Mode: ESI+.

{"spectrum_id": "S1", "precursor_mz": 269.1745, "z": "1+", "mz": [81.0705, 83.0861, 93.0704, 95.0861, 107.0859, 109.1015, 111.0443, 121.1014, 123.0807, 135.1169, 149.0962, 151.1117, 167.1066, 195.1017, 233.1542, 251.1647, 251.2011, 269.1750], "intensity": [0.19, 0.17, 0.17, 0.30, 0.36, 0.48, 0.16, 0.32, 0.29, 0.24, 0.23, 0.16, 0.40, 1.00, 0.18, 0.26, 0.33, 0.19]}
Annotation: Ion formula C15H25O4+; adduct and structure open. Confidence 1.00. tR 511 s.
Fragment ions: m/z 81.0705 C6H9+; m/z 83.0861 C6H11+; m/z 93.0704 C7H9+; m/z 95.0861 C7H11+; m/z 107.0859 C8H11+; m/z 109.1015 C8H13+; m/z 111.0443 C6H7O2+; m/z 135.1169 C10H15+; m/z 149.0962 C10H13O+; m/z 151.1117 C10H15O+; m/z 167.1066 C10H15O2+; m/z 195.1017 C11H15O3+; m/z 233.1542 C15H21O2+; m/z 251.1647 C15H23O3+; m/z 269.1750 C15H25O4+ precursor

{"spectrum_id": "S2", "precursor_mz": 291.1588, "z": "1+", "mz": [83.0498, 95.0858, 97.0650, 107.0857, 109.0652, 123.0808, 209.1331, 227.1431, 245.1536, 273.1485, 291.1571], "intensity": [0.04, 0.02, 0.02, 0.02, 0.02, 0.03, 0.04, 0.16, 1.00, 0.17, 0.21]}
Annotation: Ion C17H23O4+, likely [M+H]+ of C17H22O4; structure open. Confidence 0.79. tR 517 s.
Fragment ions: m/z 83.0498 C5H7O+; m/z 227.1431 C16H19O+; m/z 245.1536 C16H21O2+; m/z 273.1485 C17H21O3+; m/z 291.1571 C17H23O4+ precursor

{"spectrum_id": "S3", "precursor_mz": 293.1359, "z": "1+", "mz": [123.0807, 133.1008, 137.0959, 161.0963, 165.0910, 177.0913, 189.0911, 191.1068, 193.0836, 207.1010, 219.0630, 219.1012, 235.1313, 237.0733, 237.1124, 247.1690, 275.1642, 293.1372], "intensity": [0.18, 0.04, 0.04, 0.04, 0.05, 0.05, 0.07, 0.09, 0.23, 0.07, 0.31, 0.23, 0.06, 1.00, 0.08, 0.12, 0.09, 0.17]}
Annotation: Ion formula C14H22NaO5+; adduct and structure open. This ion alone may not settle the call. Confidence 0.90. tR 507 s.
Fragment ions: m/z 161.0963 C11H13O+; m/z 165.0910 C10H13O2+; m/z 177.0913 C11H13O2+; m/z 189.0911 C12H13O2+; m/z 191.1068 C12H15O2+; m/z 193.0836 C9H14NaO3+; m/z 219.0630 C10H12NaO4+; m/z 219.1012 C13H15O3+; m/z 235.1313 C12H20NaO3+; m/z 237.0733 C10H14NaO5+; m/z 237.1124 C13H17O4+; m/z 293.1372 C14H22NaO5+ precursor

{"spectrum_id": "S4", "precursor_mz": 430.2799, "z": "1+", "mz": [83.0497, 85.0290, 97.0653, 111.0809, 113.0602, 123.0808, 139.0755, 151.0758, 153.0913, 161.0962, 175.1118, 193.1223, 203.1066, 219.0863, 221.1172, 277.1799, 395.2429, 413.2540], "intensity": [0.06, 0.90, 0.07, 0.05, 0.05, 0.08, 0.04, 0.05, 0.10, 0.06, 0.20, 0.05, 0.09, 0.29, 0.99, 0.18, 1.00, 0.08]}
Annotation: Ion formula C22H40NO7+; adduct and structure open. Confidence 0.91. tR 518 s.
Fragment ions: m/z 83.0497 C5H7O+; m/z 85.0290 C4H5O2+; m/z 97.0653 C6H9O+; m/z 111.0809 C7H11O+; m/z 113.0602 C6H9O2+; m/z 151.0758 C9H11O2+; m/z 153.0913 C9H13O2+; m/z 161.0962 C11H13O+; m/z 175.1118 C12H15O+; m/z 193.1223 C12H17O2+; m/z 203.1066 C13H15O2+; m/z 219.0863 C9H15O6+; m/z 221.1172 C13H17O3+; m/z 395.2429 C22H35O6+; m/z 413.2540 C22H37O7+

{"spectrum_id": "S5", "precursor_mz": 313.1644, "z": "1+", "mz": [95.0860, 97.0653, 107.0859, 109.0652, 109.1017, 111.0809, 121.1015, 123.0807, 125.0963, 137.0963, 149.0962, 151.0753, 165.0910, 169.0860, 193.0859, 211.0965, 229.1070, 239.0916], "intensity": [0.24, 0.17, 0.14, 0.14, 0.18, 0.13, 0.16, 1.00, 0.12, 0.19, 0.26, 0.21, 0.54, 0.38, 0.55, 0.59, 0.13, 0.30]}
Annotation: Ion formula C16H25O6+; adduct and structure open. Confidence 0.98. tR 486 s.
Fragment ions: m/z 95.0860 C7H11+; m/z 97.0653 C6H9O+; m/z 107.0859 C8H11+; m/z 109.0652 C7H9O+; m/z 109.1017 C8H13+; m/z 111.0809 C7H11O+; m/z 125.0963 C8H13O+; m/z 149.0962 C10H13O+; m/z 151.0753 C9H11O2+; m/z 165.0910 C10H13O2+; m/z 169.0860 C9H13O3+; m/z 193.0859 C11H13O3+; m/z 211.0965 C11H15O4+; m/z 229.1070 C11H17O5+; m/z 239.0916 C12H15O5+

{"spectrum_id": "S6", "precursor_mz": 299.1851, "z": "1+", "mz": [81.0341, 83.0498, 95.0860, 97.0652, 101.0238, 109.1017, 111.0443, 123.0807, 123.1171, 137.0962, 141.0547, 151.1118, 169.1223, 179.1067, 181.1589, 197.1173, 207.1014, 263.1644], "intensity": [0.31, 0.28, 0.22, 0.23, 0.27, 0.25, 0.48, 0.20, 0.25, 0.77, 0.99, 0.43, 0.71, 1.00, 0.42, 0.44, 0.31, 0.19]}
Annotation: Ion C16H27O5+, likely [M+H]+ of C16H26O5; structure open. Confidence 0.85. tR 494 s.
Fragment ions: m/z 81.0341 C5H5O+; m/z 83.0498 C5H7O+; m/z 95.0860 C7H11+; m/z 97.0652 C6H9O+; m/z 101.0238 C4H5O3+; m/z 109.1017 C8H13+; m/z 111.0443 C6H7O2+; m/z 123.1171 C9H15+; m/z 141.0547 C7H9O3+; m/z 151.1118 C10H15O+; m/z 169.1223 C10H17O2+; m/z 179.1067 C11H15O2+; m/z 181.1589 C12H21O+; m/z 197.1173 C11H17O3+; m/z 263.1644 C16H23O3+

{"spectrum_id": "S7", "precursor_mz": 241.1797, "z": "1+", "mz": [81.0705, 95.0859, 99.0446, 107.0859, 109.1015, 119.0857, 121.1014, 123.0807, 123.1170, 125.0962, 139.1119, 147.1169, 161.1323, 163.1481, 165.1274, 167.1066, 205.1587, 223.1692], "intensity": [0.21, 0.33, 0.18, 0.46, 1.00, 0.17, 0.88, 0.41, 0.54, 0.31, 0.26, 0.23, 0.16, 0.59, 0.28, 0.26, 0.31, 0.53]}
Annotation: Level 3: related to the [M+H]+ ion of 7-methylidene-10-oxo-4-propan-2-ylundec-5-enoic acid, C=C(C=CC(CCC(=O)O)C(C)C)CCC(C)=O, with -C (-12.0000 Da). That gives C14H24O3 ([M+H]+). Treat the relationship as a lead only. tR 494 s.
Fragment ions: m/z 81.0705 C6H9+; m/z 95.0859 C7H11+; m/z 99.0446 C5H7O2+; m/z 107.0859 C8H11+; m/z 109.1015 C8H13+; m/z 119.0857 C9H11+; m/z 123.1170 C9H15+; m/z 125.0962 C8H13O+; m/z 139.1119 C9H15O+; m/z 147.1169 C11H15+; m/z 161.1323 C12H17+; m/z 163.1481 C12H19+; m/z 165.1274 C11H17O+; m/z 167.1066 C10H15O2+; m/z 205.1587 C14H21O+; m/z 223.1692 C14H23O2+

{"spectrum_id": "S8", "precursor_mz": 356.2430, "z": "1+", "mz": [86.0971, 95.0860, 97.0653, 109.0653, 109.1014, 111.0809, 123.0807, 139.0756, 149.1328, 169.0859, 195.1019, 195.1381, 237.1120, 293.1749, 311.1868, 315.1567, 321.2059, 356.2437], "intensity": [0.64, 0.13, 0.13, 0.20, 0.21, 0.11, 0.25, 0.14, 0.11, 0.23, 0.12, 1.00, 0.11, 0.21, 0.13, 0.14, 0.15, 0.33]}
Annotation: Ion formula C19H34NO5+; adduct and structure open. Confidence 0.98. tR 517 s.
Fragment ions: m/z 95.0860 C7H11+; m/z 97.0653 C6H9O+; m/z 109.0653 C7H9O+; m/z 109.1014 C8H13+; m/z 111.0809 C7H11O+; m/z 149.1328 C11H17+; m/z 169.0859 C9H13O3+; m/z 195.1019 C11H15O3+; m/z 195.1381 C12H19O2+; m/z 293.1749 C17H25O4+; m/z 311.1868 C17H27O5+; m/z 321.2059 C19H29O4+; m/z 356.2437 C19H34NO5+ precursor

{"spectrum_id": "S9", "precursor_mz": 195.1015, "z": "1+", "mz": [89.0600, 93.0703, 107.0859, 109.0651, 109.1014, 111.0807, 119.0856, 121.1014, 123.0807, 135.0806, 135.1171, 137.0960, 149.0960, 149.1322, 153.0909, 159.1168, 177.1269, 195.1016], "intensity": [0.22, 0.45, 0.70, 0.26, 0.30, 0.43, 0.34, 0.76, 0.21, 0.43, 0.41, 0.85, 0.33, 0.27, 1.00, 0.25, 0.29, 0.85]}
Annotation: Ion formula C11H15O3+; adduct and structure open. Confidence 1.00. tR 507 s.
Fragment ions: m/z 93.0703 C7H9+; m/z 107.0859 C8H11+; m/z 109.0651 C7H9O+; m/z 109.1014 C8H13+; m/z 111.0807 C7H11O+; m/z 119.0856 C9H11+; m/z 135.0806 C9H11O+; m/z 149.0960 C10H13O+; m/z 153.0909 C9H13O2+; m/z 195.1016 C11H15O3+ precursor

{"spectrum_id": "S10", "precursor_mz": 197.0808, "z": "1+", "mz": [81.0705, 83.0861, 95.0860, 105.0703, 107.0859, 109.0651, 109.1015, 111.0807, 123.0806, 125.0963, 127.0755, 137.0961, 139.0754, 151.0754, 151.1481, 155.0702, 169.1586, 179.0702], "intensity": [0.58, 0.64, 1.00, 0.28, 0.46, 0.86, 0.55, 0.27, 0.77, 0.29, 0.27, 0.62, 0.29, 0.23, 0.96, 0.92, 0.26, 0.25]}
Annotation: Ion formula C10H13O4+; adduct and structure open. Confidence 1.00. tR 507 s.
Fragment ions: m/z 81.0705 C6H9+; m/z 83.0861 C6H11+; m/z 95.0860 C7H11+; m/z 105.0703 C8H9+; m/z 107.0859 C8H11+; m/z 109.0651 C7H9O+; m/z 109.1015 C8H13+; m/z 111.0807 C7H11O+; m/z 125.0963 C8H13O+; m/z 127.0755 C7H11O2+; m/z 151.0754 C9H11O2+; m/z 155.0702 C8H11O3+; m/z 179.0702 C10H11O3+

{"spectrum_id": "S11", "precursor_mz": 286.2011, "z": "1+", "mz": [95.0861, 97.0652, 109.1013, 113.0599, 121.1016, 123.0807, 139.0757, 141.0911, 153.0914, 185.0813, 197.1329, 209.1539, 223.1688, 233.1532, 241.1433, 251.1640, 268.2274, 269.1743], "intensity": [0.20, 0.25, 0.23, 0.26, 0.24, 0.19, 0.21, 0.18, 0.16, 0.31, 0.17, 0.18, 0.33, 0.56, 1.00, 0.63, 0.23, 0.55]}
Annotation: Ion formula C15H28NO4+; adduct and structure open. Confidence 1.00. tR 510 s.
Fragment ions: m/z 95.0861 C7H11+; m/z 97.0652 C6H9O+; m/z 109.1013 C8H13+; m/z 113.0599 C6H9O2+; m/z 141.0911 C8H13O2+; m/z 153.0914 C9H13O2+; m/z 185.0813 C9H13O4+; m/z 197.1329 C15H17+; m/z 209.1539 C13H21O2+; m/z 233.1532 C15H21O2+; m/z 241.1433 C13H21O4+; m/z 251.1640 C15H23O3+; m/z 269.1743 C15H25O4+

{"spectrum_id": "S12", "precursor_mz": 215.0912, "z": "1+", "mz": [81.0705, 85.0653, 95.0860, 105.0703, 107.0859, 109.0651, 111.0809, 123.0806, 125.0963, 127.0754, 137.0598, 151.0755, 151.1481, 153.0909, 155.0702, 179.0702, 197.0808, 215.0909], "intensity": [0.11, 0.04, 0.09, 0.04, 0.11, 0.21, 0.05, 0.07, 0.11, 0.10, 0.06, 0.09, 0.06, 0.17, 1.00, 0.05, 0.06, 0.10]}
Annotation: Ion formula C10H15O5+; adduct and structure open. Confidence 1.00. tR 508 s.
Fragment ions: m/z 81.0705 C6H9+; m/z 85.0653 C5H9O+; m/z 95.0860 C7H11+; m/z 105.0703 C8H9+; m/z 107.0859 C8H11+; m/z 109.0651 C7H9O+; m/z 111.0809 C7H11O+; m/z 125.0963 C8H13O+; m/z 127.0754 C7H11O2+; m/z 137.0598 C8H9O2+; m/z 151.0755 C9H11O2+; m/z 153.0909 C9H13O2+; m/z 155.0702 C8H11O3+; m/z 179.0702 C10H11O3+; m/z 197.0808 C10H13O4+; m/z 215.0909 C10H15O5+ precursor

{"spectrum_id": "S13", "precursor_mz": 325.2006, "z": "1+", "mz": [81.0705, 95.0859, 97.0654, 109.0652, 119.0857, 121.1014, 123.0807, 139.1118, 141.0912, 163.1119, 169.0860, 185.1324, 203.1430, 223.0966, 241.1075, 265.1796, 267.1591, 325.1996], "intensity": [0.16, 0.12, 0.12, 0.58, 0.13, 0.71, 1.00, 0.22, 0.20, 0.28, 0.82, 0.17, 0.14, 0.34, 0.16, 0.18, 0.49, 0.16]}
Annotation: Ion formula C18H29O5+; adduct and structure open. Confidence 0.99. tR 518 s.
Fragment ions: m/z 81.0705 C6H9+; m/z 95.0859 C7H11+; m/z 97.0654 C6H9O+; m/z 109.0652 C7H9O+; m/z 119.0857 C9H11+; m/z 139.1118 C9H15O+; m/z 141.0912 C8H13O2+; m/z 163.1119 C11H15O+; m/z 169.0860 C9H13O3+; m/z 203.1430 C14H19O+; m/z 223.0966 C12H15O4+; m/z 241.1075 C12H17O5+; m/z 265.1796 C16H25O3+; m/z 267.1591 C15H23O4+; m/z 325.1996 C18H29O5+ precursor

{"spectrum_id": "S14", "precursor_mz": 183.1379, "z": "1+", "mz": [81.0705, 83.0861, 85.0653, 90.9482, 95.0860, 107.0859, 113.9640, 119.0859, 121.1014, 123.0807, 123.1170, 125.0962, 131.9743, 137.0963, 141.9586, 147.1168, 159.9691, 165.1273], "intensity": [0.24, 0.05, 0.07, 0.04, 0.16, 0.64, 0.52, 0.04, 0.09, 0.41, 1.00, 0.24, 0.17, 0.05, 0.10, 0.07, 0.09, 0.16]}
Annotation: Ion formula C11H19O2+; adduct and structure open. Confidence 1.00. tR 513 s.
Fragment ions: m/z 81.0705 C6H9+; m/z 83.0861 C6H11+; m/z 85.0653 C5H9O+; m/z 95.0860 C7H11+; m/z 107.0859 C8H11+; m/z 119.0859 C9H11+; m/z 123.1170 C9H15+; m/z 125.0962 C8H13O+; m/z 147.1168 C11H15+; m/z 165.1273 C11H17O+

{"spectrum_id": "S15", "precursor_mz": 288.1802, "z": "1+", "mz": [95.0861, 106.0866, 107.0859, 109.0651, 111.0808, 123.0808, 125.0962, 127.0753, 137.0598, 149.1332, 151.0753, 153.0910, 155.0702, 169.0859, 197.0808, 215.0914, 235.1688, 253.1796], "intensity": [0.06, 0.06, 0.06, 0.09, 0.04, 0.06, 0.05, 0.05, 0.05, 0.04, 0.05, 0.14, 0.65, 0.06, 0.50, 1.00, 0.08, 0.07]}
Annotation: Ion C14H26NO5+, likely [M+NH4]+ of C14H22O5; structure open. Confidence 1.00. tR 508 s.
Fragment ions: m/z 95.0861 C7H11+; m/z 107.0859 C8H11+; m/z 109.0651 C7H9O+; m/z 125.0962 C8H13O+; m/z 127.0753 C7H11O2+; m/z 137.0598 C8H9O2+; m/z 151.0753 C9H11O2+; m/z 153.0910 C9H13O2+; m/z 155.0702 C8H11O3+; m/z 169.0859 C9H13O3+; m/z 215.0914 C10H15O5+

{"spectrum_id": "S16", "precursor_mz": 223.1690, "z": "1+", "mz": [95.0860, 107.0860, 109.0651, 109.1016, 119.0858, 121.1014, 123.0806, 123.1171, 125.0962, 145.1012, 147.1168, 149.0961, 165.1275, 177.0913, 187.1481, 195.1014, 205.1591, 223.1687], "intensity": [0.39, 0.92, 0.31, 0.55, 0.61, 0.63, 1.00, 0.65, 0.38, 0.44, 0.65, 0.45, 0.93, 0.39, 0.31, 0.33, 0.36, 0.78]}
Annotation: Ion formula C14H23O2+; adduct and structure open. Confidence 1.00. tR 515 s.
Fragment ions: m/z 95.0860 C7H11+; m/z 107.0860 C8H11+; m/z 109.0651 C7H9O+; m/z 109.1016 C8H13+; m/z 119.0858 C9H11+; m/z 123.1171 C9H15+; m/z 125.0962 C8H13O+; m/z 145.1012 C11H13+; m/z 147.1168 C11H15+; m/z 149.0961 C10H13O+; m/z 165.1275 C11H17O+; m/z 187.1481 C14H19+; m/z 205.1591 C14H21O+; m/z 223.1687 C14H23O2+ precursor

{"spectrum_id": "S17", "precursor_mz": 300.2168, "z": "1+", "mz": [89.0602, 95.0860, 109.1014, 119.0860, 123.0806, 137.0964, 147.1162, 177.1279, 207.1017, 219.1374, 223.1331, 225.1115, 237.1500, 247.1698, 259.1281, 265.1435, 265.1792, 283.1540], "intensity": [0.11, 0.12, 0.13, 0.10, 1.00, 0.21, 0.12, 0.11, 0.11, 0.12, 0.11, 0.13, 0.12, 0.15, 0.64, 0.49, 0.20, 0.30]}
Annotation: Ion C16H30NO4+, likely [M+NH4]+ of C16H26O4; structure open. Confidence 0.99. tR 502 s.
Fragment ions: m/z 95.0860 C7H11+; m/z 109.1014 C8H13+; m/z 119.0860 C9H11+; m/z 147.1162 C11H15+; m/z 223.1331 C13H19O3+; m/z 237.1500 C14H21O3+; m/z 247.1698 C16H23O2+

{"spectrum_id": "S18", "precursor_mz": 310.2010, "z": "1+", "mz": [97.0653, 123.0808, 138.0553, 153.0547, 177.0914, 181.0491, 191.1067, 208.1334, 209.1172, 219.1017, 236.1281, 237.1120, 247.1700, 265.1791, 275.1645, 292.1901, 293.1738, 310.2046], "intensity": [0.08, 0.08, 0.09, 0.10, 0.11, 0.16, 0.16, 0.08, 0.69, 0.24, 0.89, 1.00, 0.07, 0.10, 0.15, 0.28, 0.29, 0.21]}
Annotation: Ion formula C17H28NO4+; adduct and structure open. Confidence 0.99. tR 488 s.
Fragment ions: m/z 97.0653 C6H9O+; m/z 138.0553 C7H8NO2+; m/z 153.0547 C8H9O3+; m/z 177.0914 C11H13O2+; m/z 181.0491 C9H9O4+; m/z 191.1067 C12H15O2+; m/z 208.1334 C12H18NO2+; m/z 209.1172 C12H17O3+; m/z 236.1281 C13H18NO3+; m/z 237.1120 C13H17O4+; m/z 247.1700 C16H23O2+; m/z 275.1645 C17H23O3+; m/z 292.1901 C17H26NO3+; m/z 310.2046 C17H28NO4+ precursor

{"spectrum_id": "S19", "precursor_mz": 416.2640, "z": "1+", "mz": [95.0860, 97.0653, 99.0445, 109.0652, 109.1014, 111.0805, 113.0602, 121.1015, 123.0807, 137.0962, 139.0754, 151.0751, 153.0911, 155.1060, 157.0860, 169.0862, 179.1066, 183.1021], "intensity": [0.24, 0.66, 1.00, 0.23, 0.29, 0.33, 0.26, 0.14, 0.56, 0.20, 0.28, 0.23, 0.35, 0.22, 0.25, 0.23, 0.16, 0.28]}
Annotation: Ion C21H38NO7+, likely [M+NH4]+ of C21H34O7; structure open. Confidence 0.97. tR 502 s.
Fragment ions: m/z 95.0860 C7H11+; m/z 97.0653 C6H9O+; m/z 99.0445 C5H7O2+; m/z 109.0652 C7H9O+; m/z 109.1014 C8H13+; m/z 111.0805 C7H11O+; m/z 113.0602 C6H9O2+; m/z 151.0751 C9H11O2+; m/z 153.0911 C9H13O2+; m/z 157.0860 C8H13O3+; m/z 169.0862 C9H13O3+; m/z 179.1066 C11H15O2+; m/z 183.1021 C10H15O3+

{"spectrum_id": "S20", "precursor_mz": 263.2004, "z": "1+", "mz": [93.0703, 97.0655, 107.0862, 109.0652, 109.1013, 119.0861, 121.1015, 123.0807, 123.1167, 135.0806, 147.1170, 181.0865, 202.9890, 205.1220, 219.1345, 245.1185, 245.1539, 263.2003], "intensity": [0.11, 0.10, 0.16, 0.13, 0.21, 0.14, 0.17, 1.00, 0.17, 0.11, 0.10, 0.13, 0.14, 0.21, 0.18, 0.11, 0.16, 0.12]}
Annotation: Ion formula C17H27O2+; adduct and structure open. Confidence 1.00. tR 516 s.
Fragment ions: m/z 93.0703 C7H9+; m/z 97.0655 C6H9O+; m/z 107.0862 C8H11+; m/z 109.0652 C7H9O+; m/z 109.1013 C8H13+; m/z 119.0861 C9H11+; m/z 123.1167 C9H15+; m/z 135.0806 C9H11O+; m/z 147.1170 C11H15+; m/z 205.1220 C13H17O2+; m/z 263.2003 C17H27O2+ precursor

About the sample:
Acquired on: Q Exactive
Sample metadata: run type: blank; method: IODA acquisition, positive mode
Study: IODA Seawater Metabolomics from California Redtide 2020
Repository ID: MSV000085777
